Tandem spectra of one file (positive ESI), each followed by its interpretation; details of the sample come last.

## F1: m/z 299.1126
high (> 50 %) at m/z 194.058 [C10H10O4+•].
mid (15–50 %) at m/z 192.078 [C11H12O3+•] 197.081 [C10H13O4+] 208.073 [C11H12O4+•] 209.081 [C11H13O4+ (loss of C3H6O3)] 220.073 [C12H12O4+•] 223.097 [C12H15O4+ (loss of C2H4O3)] 235.097 [C13H15O4+ (loss of CH2O2 + H2O)] 236.068 [C12H12O5+•] 251.092 [C13H15O5+ (loss of CH4O2)].
low (≤ 15 %) at m/z 61.029 [C2H5O2+] 81.034 91.039 [C3H7O3+] 99.045 [C5H7O2+] 109.065 139.076 163.076 166.063 167.071 178.062 [C10H10O3+•] 179.035 [C9H7O4+] 181.087 [C10H13O3+] 182.058 [C9H10O4+•] 193.086 195.102 [C11H15O3+] 205.051 206.059 219.102 221.046 221.081 [C12H13O4+ (loss of C2H6O3)] 222.089 233.082 263.092 [C14H15O5+ (loss of 2 H2O)] 281.103 281.136 299.114 [precursor].
The ion is C14H19O7+. Retention 2.1 min.

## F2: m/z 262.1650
high (> 50 %) at m/z 81.070 [C6H9+] 167.107 [C10H15O2+ (loss of C2H9NO3)] 197.118 [C11H17O3+ (loss of CH7NO2)] 209.117 [C12H17O3+ (loss of 2 H2O + NH3)] 245.139 [C12H21O5+ (loss of NH3)].
mid (15–50 %) at m/z 101.060 [C5H9O2+] 123.081 [C8H11O+] 129.055 [C6H9O3+] 149.097 [C10H13O+] 179.107 [C11H15O2+ (loss of CH9NO3)] 181.123 [C11H17O2+ (loss of CH7NO3)] 191.107 [C12H15O2+ (loss of H9NO3)] 227.128 [C12H19O4+ (loss of H2O + NH3)].
low (≤ 15 %) at m/z 83.049 [C5H7O+] 90.125 92.073 99.044 [C5H7O2+] 107.086 [C8H11+] 111.081 [C7H11O+] 121.101 [C9H13+] 125.061 [C7H9O2+] 133.102 139.076 [C8H11O2+] 141.091 [C8H13O2+] 145.101 [C11H13+] 151.076 [C9H11O2+] 151.112 [C10H15O+] 163.113 [C11H15O+ (loss of CH9NO4)] 199.098 [C10H15O4+ (loss of C2H9NO)] 227.092 245.729.
C12H24NO5+; most likely C12H20O5 as [M+NH4]+. No structure assigned. Retention 2.1 min.

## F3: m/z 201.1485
high (> 50 %) at m/z 71.049 [C4H7O+] 95.086 [C7H11+] 97.065 [C6H9O+] 99.081 [C6H11O+].
mid (15–50 %) at m/z 73.065 [C4H9O+] 81.070 [C6H9+] 93.070 [C7H9+] 99.044 [C5H7O2+] 137.096 [C9H13O+ (loss of C2H8O2)] 137.132 [C10H17+ (loss of CH2O2 + H2O)] 165.091 165.128 [C11H17O+ (loss of 2 H2O)] 183.102 183.138 [C11H19O2+ (loss of H2O)].
low (≤ 15 %) at m/z 55.055 [C4H7+] 67.055 [C5H7+] 69.070 [C5H9+] 85.065 [C5H9O+] 95.049 [C6H7O+] 105.070 [C8H9+ (loss of C3H12O3)] 107.086 [C8H11+ (loss of C3H10O3)] 109.065 [C7H9O+ (loss of C4H12O2)] 109.102 [C8H13+ (loss of C3H8O3)] 111.081 [C7H11O+ (loss of C4H10O2)] 115.075 [C6H11O2+ (loss of C5H10O)] 119.086 [C9H11+ (loss of C2H10O3)] 121.101 [C9H13+ (loss of C2H8O3)] 123.080 [C8H11O+ (loss of C3H10O2)] 123.117 [C9H15+ (loss of C2H6O3)] 125.060 127.075 [C7H11O2+ (loss of C4H10O)] 135.117 [C10H15+ (loss of CH6O3)] 141.091 [C8H13O2+ (loss of C3H8O)] 147.117 [C11H15+ (loss of 3 H2O)] 153.127 [C10H17O+ (loss of CH4O2)] 155.107 [C9H15O2+ (loss of C2H6O)].
C11H21O3+; most likely C11H20O3 as [M+H]+. No structure assigned. Retention 2.1 min.

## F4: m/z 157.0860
high (> 50 %) at m/z 111.081 [C7H11O+ (loss of CH2O2)].
mid (15–50 %) at m/z 69.070 [C5H9+ (loss of C3H4O3)] 71.049 [C4H7O+ (loss of C4H6O2)] 97.065 [C6H9O+ (loss of C2H4O2)] 139.075 [C8H11O2+ (loss of H2O)].
low (≤ 15 %) at m/z 55.018 55.055 [C4H7+] 57.034 [C3H5O+] 67.055 [C5H7+ (loss of C3H6O3)] 69.034 [C4H5O+ (loss of C4H8O2)] 81.070 [C6H9+ (loss of C2H4O3)] 83.049 [C5H7O+ (loss of C3H6O2)] 83.086 [C6H11+ (loss of C2H2O3)] 85.889 93.070 [C7H9+ (loss of CH2O2 + H2O)] 95.086 [C7H11+ (loss of CH2O3)] 97.029 [C5H5O2+ (loss of C3H8O)] 99.044 [C5H7O2+ (loss of C3H6O)] 99.080 [C6H11O+ (loss of C2H2O2)] 111.044 [C6H7O2+ (loss of C2H6O)] 111.117 114.990 115.075 121.101 139.112 139.824 152.031 157.085 [precursor].
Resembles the [M+H]+ spectrum of FA 9:2 (m/z 155.1067); the precursor differs by +O -CH2. So [M+H]+ of C8H12O3. The link is tentative. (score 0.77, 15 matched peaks). Retention 2.1 min.

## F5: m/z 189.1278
high (> 50 %) at m/z 171.117 [C13H15+ (loss of H2O)] 189.127 [precursor].
mid (15–50 %) at m/z 145.101 [C11H13+ (loss of C2H4O)] 147.117 [C11H15+ (loss of C2H2O)] 156.093 [C12H12+•].
low (≤ 15 %) at m/z 75.056 77.917 77.921 86.097 95.049 [C6H7O+ (loss of C7H10)] 97.101 [C7H13+ (loss of C6H4O)] 105.070 [C8H9+ (loss of C5H8O)] 107.086 [C8H11+ (loss of C5H6O)] 119.086 [C9H11+ (loss of C4H6O)] 125.086 125.096 [C8H13O+ (loss of C5H4)] 131.086 [C10H11+ (loss of C3H6O)] 132.102 133.102 [C10H13+ (loss of C3H4O)] 143.086 [C11H11+ (loss of C2H6O)] 143.118 147.081 [C10H11O+ (loss of C3H6)] 159.117 [C12H15+ (loss of CH2O)] 161.096 [C11H13O+ (loss of C2H4)].
Precursor ion composition C13H17O+; no structure assigned. Retention 2.1 min.

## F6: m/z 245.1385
high (> 50 %) at m/z 81.070 [C6H9+] 101.060 [C5H9O2+] 167.107 [C10H15O2+ (loss of C2H6O3)] 209.118 [C12H17O3+ (loss of 2 H2O)].
mid (15–50 %) at m/z 83.049 [C5H7O+] 99.044 [C5H7O2+] 107.086 [C8H11+] 111.080 [C7H11O+] 121.101 [C9H13+] 129.055 [C6H9O3+] 137.096 [C9H13O+] 139.076 [C8H11O2+] 149.096 [C10H13O+ (loss of C2H8O4)] 151.112 [C10H15O+ (loss of C2H6O4)] 163.112 [C11H15O+ (loss of CH6O4)] 179.107 [C11H15O2+ (loss of CH6O3)] 191.107 [C12H15O2+ (loss of 3 H2O)] 197.117 [C11H17O3+ (loss of CH4O2)].
low (≤ 15 %) at m/z 55.055 [C4H7+] 79.055 [C6H7+] 86.097 93.070 [C7H9+] 97.065 [C6H9O+] 119.086 [C9H11+] 123.081 [C8H11O+] 125.060 [C7H9O2+] 125.096 [C8H13O+] 133.101 [C10H13+] 135.081 [C9H11O+] 135.117 [C10H15+] 145.101 [C11H13+] 153.092 [C9H13O2+ (loss of C3H8O3)] 173.096 [C12H13O+ (loss of H8O4)] 181.123 [C11H17O2+ (loss of CH2O2 + H2O)] 227.128 [C12H19O4+ (loss of H2O)] 245.138 [precursor].
The ion is C12H21O5+. Retention 2.2 min.

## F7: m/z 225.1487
high (> 50 %) at m/z 85.029 [C4H5O2+] 123.117 [C9H15+].
mid (15–50 %) at m/z 149.096 [C10H13O+ (loss of C3H8O2)] 207.138 [C13H19O2+ (loss of H2O)].
low (≤ 15 %) at m/z 71.050 81.070 [C6H9+] 93.070 95.049 [C6H7O+] 95.086 [C7H11+] 97.065 [C6H9O+] 99.044 [C5H7O2+] 105.070 [C8H9+] 107.086 [C8H11+] 109.065 [C7H9O+] 109.101 [C8H13+] 111.081 [C7H11O+] 119.086 [C9H11+] 121.101 [C9H13+] 123.081 [C8H11O+] 125.060 [C7H9O2+] 125.096 137.096 [C9H13O+ (loss of C4H8O2)] 139.075 145.102 147.081 [C10H11O+ (loss of C3H10O2)] 147.117 [C11H15+ (loss of C2H6O3)] 161.097 [C11H13O+ (loss of C2H8O2)] 161.133 165.091 165.128 [C11H17O+ (loss of C2H4O2)] 167.071 189.091 189.127 [C13H17O+ (loss of 2 H2O)] 207.065 207.103 225.149 [precursor].
The ion is C13H21O3+. Retention 2.2 min.

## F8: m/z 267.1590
high (> 50 %) at m/z 209.117 [C12H17O3+ (loss of C3H6O)] 249.148 [C15H21O3+ (loss of H2O)] 267.158 [precursor].
mid (15–50 %) at m/z 81.070 [C6H9+] 85.065 [C5H9O+] 93.070 [C7H9+] 95.049 [C6H7O+] 97.065 [C6H9O+] 99.044 [C5H7O2+] 101.060 [C5H9O2+] 107.086 [C8H11+] 109.065 [C7H9O+] 111.080 [C7H11O+] 121.101 [C9H13+] 123.080 [C8H11O+] 125.060 [C7H9O2+] 125.096 [C8H13O+] 131.086 [C10H11+] 145.102 [C11H13+] 149.096 [C10H13O+] 167.107 [C10H15O2+] 189.128 [C13H17O+ (loss of C2H6O3)] 191.106 [C12H15O2+ (loss of C3H8O2)] 207.138 [C13H19O2+ (loss of C2H4O2)] 231.138 [C15H19O2+ (loss of 2 H2O)].
low (≤ 15 %) at m/z 69.034 [C4H5O+] 71.050 [C4H7O+] 77.917 95.086 [C7H11+] 135.081 [C9H11O+] 139.075 [C8H11O2+] 141.092 [C8H13O2+] 173.096 [C12H13O+ (loss of C3H10O3)] 207.101 [C12H15O3+ (loss of C3H8O)] 213.127 [C15H17O+ (loss of 3 H2O)] 249.109.
The ion is C15H23O4+. Retention 2.2 min.

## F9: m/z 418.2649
high (> 50 %) at m/z 89.060 [C4H9O2+] 133.086 [C6H13O3+].
mid (15–50 %) at m/z 57.034 [C3H5O+] 101.060 [C5H9O2+] 145.086 [C7H13O3+].
low (≤ 15 %) at m/z 59.050 87.045 [C4H7O2+] 107.070 [C4H11O3+] 116.903 123.140 130.126 163.098 177.112 [C8H17O4+] 195.123 259.955 401.237.
C17H40NO10+; most likely C17H36O10 as [M+NH4]+. No structure assigned. Class: Glycerolipids. Retention 2.2 min.
Possible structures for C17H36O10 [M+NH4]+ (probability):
  OCCOCCOCCOCCOCCOCC(O)COCCOCCO (in silico) (0.08)
  OCCOCCOCCOCCOCC(O)COCCOCCOCCO (in silico) (0.07)
  other (0.85)

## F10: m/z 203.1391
high (> 50 %) at m/z 61.040 142.123 [C8H16NO+ (loss of CH3NO2)] 203.139 [precursor].
mid (15–50 %) at m/z 71.086 [C5H11+] 85.040 [C3H5N2O+] 87.056 [C3H7N2O+] 89.035 [C2H5N2O2+] 99.080 [C6H11O+] 114.128 [C7H16N+ (loss of C2H3NO3)] 125.096 [C8H13O+ (loss of CH6N2O2)].
low (≤ 15 %) at m/z 55.018 55.055 [C4H7+] 57.070 [C4H9+] 60.045 [C2H6NO+] 67.055 68.050 [C4H6N+] 69.070 79.054 [C6H7+] 81.070 [C6H9+] 82.065 83.049 [C5H7O+] 83.086 [C6H11+] 85.065 [C5H9O+] 91.980 93.070 [C7H9+] 97.064 [C6H9O+] 97.101 100.112 [C6H14N+] 107.086 [C8H11+ (loss of CH8N2O3)] 111.080 [C7H11O+ (loss of C2H8N2O2)] 112.040 124.112 [C8H14N+ (loss of CH5NO3)] 128.107 [C7H14NO+ (loss of C2H5NO2)] 143.107 [C8H15O2+ (loss of CH4N2O)] 168.102 [C9H14NO2+ (loss of H2O + NH3)] 185.129 [C9H17N2O2+ (loss of H2O)].
The ion is C9H19N2O3+. Retention 2.2 min.

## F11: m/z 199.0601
high (> 50 %) at m/z 140.047 [C7H8O3+•].
mid (15–50 %) at m/z 95.049 [C6H7O+] 155.070 [C8H11O3+ (loss of CO2)].
low (≤ 15 %) at m/z 67.055 71.050 [C4H7O+] 79.054 81.070 93.070 [C7H9+] 97.065 99.044 [C5H7O2+] 107.086 109.065 111.081 [C7H11O+ (loss of C2O4)] 113.060 121.065 121.101 123.044 [C7H7O2+ (loss of C2H4O3)] 123.081 125.024 [C6H5O3+ (loss of C3H6O2)] 125.096 135.081 137.096 139.075 143.034 145.101 153.091 163.076 163.112 167.033 171.029 181.050 [C9H9O4+ (loss of H2O)] 181.086 181.123 199.060 [precursor].
C9H11O5+; most likely C9H10O5 as [M+H]+. No structure assigned. Class: Benzene and substituted derivatives. Retention 2.2 min.
Possible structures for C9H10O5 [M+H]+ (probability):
  Syringic acid, COc1cc(C(=O)O)cc(OC)c1O (0.30)
  3-Hydroxy-4,5-dimethoxybenzoic acid, COc1cc(C(=O)O)cc(O)c1OC (0.17)
  other (0.53)

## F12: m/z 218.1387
high (> 50 %) at m/z 183.102 [C10H15O3+ (loss of H2O + NH3)].
mid (15–50 %) at m/z 99.044 [C5H7O2+] 165.091 [C10H13O2+ (loss of 2 H2O + NH3)].
low (≤ 15 %) at m/z 58.057 60.915 95.085 [C7H11+] 123.081 [C8H11O+ (loss of C2H9NO3)] 125.060 [C7H9O2+ (loss of C3H11NO2)] 127.076 [C7H11O2+ (loss of C3H9NO2)] 137.096 [C9H13O+ (loss of CH7NO3)] 140.079 141.091 [C8H13O2+ (loss of C2H7NO2)] 155.107 [C9H15O2+ (loss of CH5NO2)].
The ion is C10H20NO4+. Retention 2.2 min.

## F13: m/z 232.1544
high (> 50 %) at m/z 133.101 [C10H13+ (loss of CH9NO4)] 179.107 [C11H15O2+ (loss of 2 H2O + NH3)].
mid (15–50 %) at m/z 97.028 [C5H5O2+] 109.102 [C8H13+] 115.039 [C5H7O3+] 119.086 [C9H11+] 137.097 [C9H13O+ (loss of C2H9NO3)] 139.076 [C8H11O2+ (loss of C3H11NO2)] 151.112 [C10H15O+ (loss of CH7NO3)] 197.118 [C11H17O3+ (loss of H2O + NH3)].
low (≤ 15 %) at m/z 52.923 81.070 [C6H9+] 93.070 [C7H9+] 95.086 [C7H11+] 101.060 [C5H9O2+] 127.076 [C7H11O2+] 129.055 [C6H9O3+] 161.097 [C11H13O+ (loss of H9NO3)] 169.088 173.119 214.866 215.128 [C11H19O4+ (loss of NH3)].
C11H22NO4+; most likely C11H18O4 as [M+NH4]+. No structure assigned. Retention 2.2 min.
Possible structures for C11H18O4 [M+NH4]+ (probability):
  CC(=O)CCCCC(=O)CCCC(=O)O (in silico) (0.07)
  CC(C)(O)C1CCC2(C)OC(=O)CC2O1 (0.03)
  other (0.90)

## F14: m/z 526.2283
high (> 50 %) at m/z 211.076 [C14H11O2+].
mid (15–50 %) at m/z 225.091 [C15H13O2+] 253.087 [C16H13O3+] 275.108 [C19H15O2+] 311.127.
low (≤ 15 %) at m/z 72.968 293.118 316.858 325.283 329.730 347.148 517.064.
C25H36NO11+; most likely C25H32O11 as [M+NH4]+. No structure assigned. Class: Diarylheptanoids. Retention 2.2 min.

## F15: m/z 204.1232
high (> 50 %) at m/z 123.081 [C8H11O+ (loss of CH7NO3)] 187.097 [C9H15O4+ (loss of NH3)].
mid (15–50 %) at m/z 81.070 [C6H9+] 95.086 [C7H11+] 141.091 [C8H13O2+ (loss of CH5NO2)] 151.076 [C9H11O2+ (loss of 2 H2O + NH3)] 169.086 [C9H13O3+ (loss of H2O + NH3)].
low (≤ 15 %) at m/z 79.055 [C6H7+] 105.070 [C8H9+ (loss of CH9NO4)] 109.065 [C7H9O+ (loss of C2H9NO3)].
The ion is C9H18NO4+. Retention 2.2 min.

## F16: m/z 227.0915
high (> 50 %) at m/z 140.047 [C7H8O3+•] 155.070 [C8H11O3+ (loss of C3H4O2)] 181.050 [C9H9O4+ (loss of C2H6O)].
mid (15–50 %) at m/z 73.029 [C3H5O2+] 209.081 [C11H13O4+ (loss of H2O)] 227.092 [precursor].
low (≤ 15 %) at m/z 55.018 [C3H3O+] 93.070 95.049 [C6H7O+] 107.085 109.065 121.065 121.101 123.044 [C7H7O2+] 125.096 149.060 149.096 167.070 [C9H11O3+ (loss of C2H4O2)] 171.065 177.055 [C10H9O3+ (loss of CH6O2)] 179.071.
C11H15O5+; most likely C11H14O5 as [M+H]+. No structure assigned. Class: Organooxygen compounds. Retention 2.3 min.
Possible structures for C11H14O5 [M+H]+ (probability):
  COc1cc(C(=O)CCO)cc(OC)c1O (0.44)
  COc1cc(C(=O)CCO)cc(CO)c1O (0.03)
  other (0.53)

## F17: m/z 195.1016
high (> 50 %) at m/z 135.080 [C9H11O+ (loss of C2H4O2)] 149.096 [C10H13O+ (loss of CH2O2)] 195.103 [precursor].
mid (15–50 %) at m/z 69.034 [C4H5O+] 81.070 [C6H9+] 83.049 [C5H7O+] 85.065 [C5H9O+] 93.070 [C7H9+] 95.049 [C6H7O+] 97.029 [C5H5O2+ (loss of C6H10O)] 97.065 [C6H9O+ (loss of C5H6O2)] 99.044 [C5H7O2+ (loss of C6H8O)] 107.049 [C7H7O+ (loss of C4H8O2)] 107.086 [C8H11+ (loss of C3H4O3)] 109.065 [C7H9O+ (loss of C4H6O2)] 121.065 [C8H9O+ (loss of C3H6O2)] 125.096 [C8H13O+ (loss of C3H2O2)] 131.086 [C10H11+ (loss of CH2O2 + H2O)] 135.117 137.096 [C9H13O+ (loss of C2H2O2)] 139.039 [C7H7O3+ (loss of C4H8)] 153.091 [C9H13O2+ (loss of C2H2O)] 177.091 [C11H13O2+ (loss of H2O)].
low (≤ 15 %) at m/z 71.050 [C4H7O+] 79.055 [C6H7+] 95.086 [C7H11+] 105.070 [C8H9+ (loss of C3H6O3)] 111.044 [C6H7O2+ (loss of C5H8O)] 119.086 [C9H11+ (loss of C2H4O3)] 121.102 [C9H13+ (loss of C2H2O3)] 125.060 [C7H9O2+ (loss of C4H6O)] 135.045 [C8H7O2+ (loss of C3H8O)] 137.059 [C8H9O2+ (loss of C3H6O)] 159.081 [C11H11O+ (loss of 2 H2O)] 163.039 167.107 [C10H15O2+ (loss of CO)].
The ion is C11H15O3+. Retention 2.3 min.

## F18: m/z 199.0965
high (> 50 %) at m/z 95.049 [C6H7O+] 135.080 [C9H11O+ (loss of CH2O2 + H2O)] 140.047 [C7H8O3+•] 181.086 [C10H13O3+ (loss of H2O)].
mid (15–50 %) at m/z 71.049 [C4H7O+] 93.070 [C7H9+] 97.065 [C6H9O+] 99.044 [C5H7O2+] 107.086 [C8H11+ (loss of C2H4O4)] 109.065 [C7H9O+ (loss of C3H6O3)] 111.081 [C7H11O+ (loss of C3H4O3)] 113.060 [C6H9O2+ (loss of C4H6O2)] 121.065 [C8H9O+ (loss of C2H6O3)] 123.044 [C7H7O2+ (loss of C3H8O2)] 123.080 [C8H11O+ (loss of C2H4O3)] 139.075 [C8H11O2+ (loss of C2H4O2)] 153.091 [C9H13O2+ (loss of CH2O2)] 155.070 [C8H11O3+ (loss of C2H4O)] 163.076 [C10H11O2+ (loss of 2 H2O)] 163.112 181.122.
low (≤ 15 %) at m/z 55.055 [C4H7+] 67.055 [C5H7+] 79.055 [C6H7+] 83.049 [C5H7O+] 85.028 [C4H5O2+] 95.086 [C7H11+] 109.101 [C8H13+ (loss of C2H2O4)] 111.044 [C6H7O2+ (loss of C4H8O2)] 117.070 [C9H9+ (loss of CH6O4)] 121.101 [C9H13+ (loss of CH2O4)] 125.060 [C7H9O2+ (loss of C3H6O2)] 125.096 [C8H13O+ (loss of C2H2O3)] 135.117 139.112 145.102.
C10H15O4+; most likely C10H14O4 as [M+H]+. No structure assigned. Retention 2.3 min.

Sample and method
Species: Homo sapiens
Instrument: Q Exactive
Sample metadata: material: skin swab
Project: Pharm vs Control Skin study
